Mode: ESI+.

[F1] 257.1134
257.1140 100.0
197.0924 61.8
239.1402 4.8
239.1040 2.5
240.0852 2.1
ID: Tentative composition C11H17N2O5+. Confidence 0.67. tR 0.9 min.

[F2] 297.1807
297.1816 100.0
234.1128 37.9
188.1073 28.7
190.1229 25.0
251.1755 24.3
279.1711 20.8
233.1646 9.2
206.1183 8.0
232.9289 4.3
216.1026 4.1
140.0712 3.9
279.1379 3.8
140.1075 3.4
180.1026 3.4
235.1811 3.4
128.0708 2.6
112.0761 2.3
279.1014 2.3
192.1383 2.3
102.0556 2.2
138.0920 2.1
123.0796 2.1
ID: The ion is C15H25N2O4+. Confidence 0.99. tR 1.1 min.

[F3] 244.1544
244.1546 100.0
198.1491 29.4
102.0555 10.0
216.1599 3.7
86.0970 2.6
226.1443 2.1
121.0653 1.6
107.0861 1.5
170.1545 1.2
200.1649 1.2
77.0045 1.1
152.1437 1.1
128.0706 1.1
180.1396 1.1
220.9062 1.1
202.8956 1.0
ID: The ion is C12H22NO4+. Class: Carboxylic acids and derivatives. Confidence 1.00. tR 1.4 min.

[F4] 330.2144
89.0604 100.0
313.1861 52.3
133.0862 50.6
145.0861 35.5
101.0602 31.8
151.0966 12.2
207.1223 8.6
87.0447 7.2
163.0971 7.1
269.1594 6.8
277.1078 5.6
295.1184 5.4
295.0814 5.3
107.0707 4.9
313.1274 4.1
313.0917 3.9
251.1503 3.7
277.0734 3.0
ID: Ion C13H32NO8+, likely [M+NH4]+ of C13H28O8; structure open. Class: Glycerolipids. Confidence 0.98. tR 2.5 min.
Candidates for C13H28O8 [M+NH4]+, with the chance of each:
- 0.07 OCCOCCOCCOCC(O)COCCOCCO (in silico)
- 0.04 OCCOCCOCCOCCOCC(O)COCCO (in silico)
- 0.03 pentaerythritol ethoxylate (3/4 EO/OH), OCCOCC(COCCO)(COCCO)COCCO
- 0.86 something else

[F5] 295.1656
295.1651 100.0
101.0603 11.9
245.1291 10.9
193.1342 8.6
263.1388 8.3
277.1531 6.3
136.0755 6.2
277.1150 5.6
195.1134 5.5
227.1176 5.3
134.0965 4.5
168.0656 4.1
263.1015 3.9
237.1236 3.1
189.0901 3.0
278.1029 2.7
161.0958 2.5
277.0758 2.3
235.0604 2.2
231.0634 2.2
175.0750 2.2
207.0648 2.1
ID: Tentative composition C15H23N2O4+. Confidence 0.58. tR 2.6 min.

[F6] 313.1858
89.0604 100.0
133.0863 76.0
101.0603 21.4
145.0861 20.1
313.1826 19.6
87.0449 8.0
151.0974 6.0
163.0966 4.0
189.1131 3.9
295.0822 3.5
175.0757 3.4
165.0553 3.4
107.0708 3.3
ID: Ion C13H29O8+, likely [M+H]+ of C13H28O8; structure open. Confidence 0.98. tR 2.6 min.
Candidates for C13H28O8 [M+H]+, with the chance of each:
- 0.08 OCCOCCOCCOCC(O)COCCOCCO (in silico)
- 0.06 OCCOCCOCCOCC(CO)OCCOCCO
- 0.03 pentaerythritol ethoxylate (3/4 EO/OH), OCCOCC(COCCO)(COCCO)COCCO
- 0.83 something else

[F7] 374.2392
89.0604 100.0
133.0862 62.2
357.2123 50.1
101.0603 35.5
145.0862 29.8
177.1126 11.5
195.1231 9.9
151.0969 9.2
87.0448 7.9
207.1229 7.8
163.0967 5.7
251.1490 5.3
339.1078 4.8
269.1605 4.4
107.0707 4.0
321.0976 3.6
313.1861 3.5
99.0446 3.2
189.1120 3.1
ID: Ion C15H36NO9+, likely [M+NH4]+ of C15H32O9; structure open. Class: Glycerolipids. Confidence 0.98. tR 2.7 min.
Candidates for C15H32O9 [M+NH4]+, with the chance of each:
- 0.10 1,3-bis[2-[2-(2-hydroxyethoxy)ethoxy]ethoxy]propan-2-ol, OCCOCCOCCOCC(O)COCCOCCOCCO
- 0.05 OCCOCCOCCOCCOCC(O)COCCOCCO (in silico)
- 0.85 something else

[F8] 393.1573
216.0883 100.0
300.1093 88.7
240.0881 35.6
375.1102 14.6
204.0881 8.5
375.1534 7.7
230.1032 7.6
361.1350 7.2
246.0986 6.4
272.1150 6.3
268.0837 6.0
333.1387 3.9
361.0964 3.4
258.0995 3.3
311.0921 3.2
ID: Unassigned. tR 2.9 min.

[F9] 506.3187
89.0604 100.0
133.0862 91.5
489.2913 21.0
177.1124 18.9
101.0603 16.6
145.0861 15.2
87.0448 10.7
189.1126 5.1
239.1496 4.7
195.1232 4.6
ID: Fragments: 489.2913 C21H45O12+, 177.1124 C8H17O4+, 145.0861 C7H13O3+, 133.0862 C6H13O3+, 101.0603 C5H9O2+, 89.0604 C4H9O2+. Ion C21H48NO12+, likely [M+NH4]+ of C21H44O12; structure open. Confidence 0.99. tR 3.0 min.
Candidates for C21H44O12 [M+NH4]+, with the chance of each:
- 0.06 OCCOCCOCCOCCOCCOCC(O)COCCOCCOCCOCCO (in silico)
- 0.06 OCCOCCOCCOCCOCCOCCOCC(O)COCCOCCOCCO (in silico)
- 0.88 something else

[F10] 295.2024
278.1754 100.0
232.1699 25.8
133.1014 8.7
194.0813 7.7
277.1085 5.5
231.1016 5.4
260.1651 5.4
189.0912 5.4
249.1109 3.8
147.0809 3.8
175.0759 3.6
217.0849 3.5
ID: The ion is C16H27N2O3+. Confidence 0.98. tR 3.1 min.

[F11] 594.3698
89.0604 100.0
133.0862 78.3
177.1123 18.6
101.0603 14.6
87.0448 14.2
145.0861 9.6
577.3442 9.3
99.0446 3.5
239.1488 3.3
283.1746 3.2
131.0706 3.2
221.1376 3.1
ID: Peaks explained: 177.1123 C8H17O4+, 145.0861 C7H13O3+, 133.0862 C6H13O3+, 101.0603 C5H9O2+, 89.0604 C4H9O2+, 87.0448 C4H7O2+. Ion C25H56NO14+, likely [M+NH4]+ of C25H52O14; structure open. Class: Glycerolipids. Confidence 0.97. tR 3.1 min.
Candidates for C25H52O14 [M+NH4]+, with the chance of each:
- 0.07 OCCOCCOCCOCCOCCOCCOCC(O)COCCOCCOCCOCCOCCO (in silico)
- 0.05 OCCOCCOCCOCCOCCOCCOCCOCCOCCOCCOCCOCC(O)CO (in silico)
- 0.04 COC(O)COCCOCCOCCOCCOCCOCCOCCOCCOCCOCCOCCO
- 0.03 OCCOCCOCCOCCOCCOCCOCCOCC(O)COCCOCCOCCOCCO (in silico)
- 0.81 something else

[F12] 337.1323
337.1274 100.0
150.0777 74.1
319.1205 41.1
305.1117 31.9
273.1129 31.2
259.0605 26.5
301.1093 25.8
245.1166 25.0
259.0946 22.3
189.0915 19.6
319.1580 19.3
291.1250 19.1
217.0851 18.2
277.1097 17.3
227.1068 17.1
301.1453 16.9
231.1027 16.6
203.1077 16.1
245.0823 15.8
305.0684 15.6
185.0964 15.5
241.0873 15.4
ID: Unassigned. tR 3.3 min.

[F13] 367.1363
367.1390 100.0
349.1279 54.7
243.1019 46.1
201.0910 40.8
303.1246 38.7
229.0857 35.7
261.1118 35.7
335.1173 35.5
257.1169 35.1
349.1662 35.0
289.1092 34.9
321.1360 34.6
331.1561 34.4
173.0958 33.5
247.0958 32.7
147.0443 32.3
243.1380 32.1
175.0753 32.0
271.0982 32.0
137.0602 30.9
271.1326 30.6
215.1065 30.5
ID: Ion C18H23O8+, likely [M+H]+ of C18H22O8; structure open. Confidence 0.91. tR 3.5 min.

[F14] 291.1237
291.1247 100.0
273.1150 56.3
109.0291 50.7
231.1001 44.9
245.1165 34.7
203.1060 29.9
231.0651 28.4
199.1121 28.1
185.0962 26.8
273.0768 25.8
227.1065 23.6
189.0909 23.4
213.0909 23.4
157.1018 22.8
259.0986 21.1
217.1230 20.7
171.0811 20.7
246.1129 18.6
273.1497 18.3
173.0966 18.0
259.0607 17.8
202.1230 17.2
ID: The ion is C16H19O5+. Confidence 0.99. tR 3.8 min.

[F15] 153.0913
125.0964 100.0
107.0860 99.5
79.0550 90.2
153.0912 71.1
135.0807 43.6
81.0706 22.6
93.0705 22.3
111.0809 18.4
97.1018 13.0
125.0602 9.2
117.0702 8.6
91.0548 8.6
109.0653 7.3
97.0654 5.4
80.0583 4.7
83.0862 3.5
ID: The ion is C9H13O2+. May be an in-source fragment. Confidence 1.00. tR 3.8 min.

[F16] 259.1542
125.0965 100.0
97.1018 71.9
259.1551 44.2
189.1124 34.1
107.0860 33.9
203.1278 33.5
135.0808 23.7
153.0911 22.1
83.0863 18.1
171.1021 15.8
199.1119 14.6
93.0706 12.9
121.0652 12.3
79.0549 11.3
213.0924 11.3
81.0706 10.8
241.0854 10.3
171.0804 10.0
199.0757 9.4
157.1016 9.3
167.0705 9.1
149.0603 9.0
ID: The ion is C13H23O5+. Confidence 1.00. tR 4.0 min.

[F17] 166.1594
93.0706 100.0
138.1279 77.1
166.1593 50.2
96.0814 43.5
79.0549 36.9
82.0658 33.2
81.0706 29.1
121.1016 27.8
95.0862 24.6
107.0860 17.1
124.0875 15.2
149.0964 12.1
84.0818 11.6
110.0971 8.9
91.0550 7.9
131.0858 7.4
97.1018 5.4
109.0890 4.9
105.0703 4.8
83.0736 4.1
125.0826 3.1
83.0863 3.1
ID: Fragment formulas: 138.1279 C9H16N+, 93.0706 C7H9+. The ion is C11H20N+. May be an in-source fragment. Confidence 0.98. tR 4.1 min.

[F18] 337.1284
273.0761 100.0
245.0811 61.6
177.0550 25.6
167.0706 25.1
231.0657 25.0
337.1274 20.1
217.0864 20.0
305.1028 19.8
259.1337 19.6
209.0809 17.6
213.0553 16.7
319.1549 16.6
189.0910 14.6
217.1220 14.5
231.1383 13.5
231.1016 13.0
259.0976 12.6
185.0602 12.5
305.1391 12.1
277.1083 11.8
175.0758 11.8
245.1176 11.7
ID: Main product ions: 273.0761 C15H13O5+, 245.0811 C14H13O4+, 231.0657 C13H11O4+, 217.0864 C13H13O3+, 177.0550 C10H9O3+, 167.0706 C9H11O3+. Tentative composition C17H21O7+. Confidence 0.79. tR 4.1 min.

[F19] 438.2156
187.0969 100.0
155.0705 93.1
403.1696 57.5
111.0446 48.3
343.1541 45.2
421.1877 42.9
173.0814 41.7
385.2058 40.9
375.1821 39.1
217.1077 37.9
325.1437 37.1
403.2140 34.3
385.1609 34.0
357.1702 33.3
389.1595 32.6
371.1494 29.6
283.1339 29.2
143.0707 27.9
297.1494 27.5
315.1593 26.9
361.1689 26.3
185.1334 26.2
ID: Ion C22H32NO8+, likely [M+NH4]+ of C22H28O8; structure open. Confidence 0.95. tR 4.2 min.

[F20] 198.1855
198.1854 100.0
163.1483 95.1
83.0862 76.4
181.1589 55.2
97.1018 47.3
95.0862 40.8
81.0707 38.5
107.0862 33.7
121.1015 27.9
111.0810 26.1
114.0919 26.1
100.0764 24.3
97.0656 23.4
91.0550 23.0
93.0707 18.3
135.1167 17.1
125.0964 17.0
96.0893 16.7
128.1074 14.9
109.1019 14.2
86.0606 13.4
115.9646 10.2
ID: The ion is C12H24NO+. Confidence 1.00. tR 4.4 min.

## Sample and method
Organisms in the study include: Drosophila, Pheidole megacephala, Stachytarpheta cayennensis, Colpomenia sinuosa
MS platform: Q Exactive
Material: seawater dissolved organic matter
Latitude and longitude as deposited: 21.63 N, 158.04 W
Extract: methanol (100%)
Method: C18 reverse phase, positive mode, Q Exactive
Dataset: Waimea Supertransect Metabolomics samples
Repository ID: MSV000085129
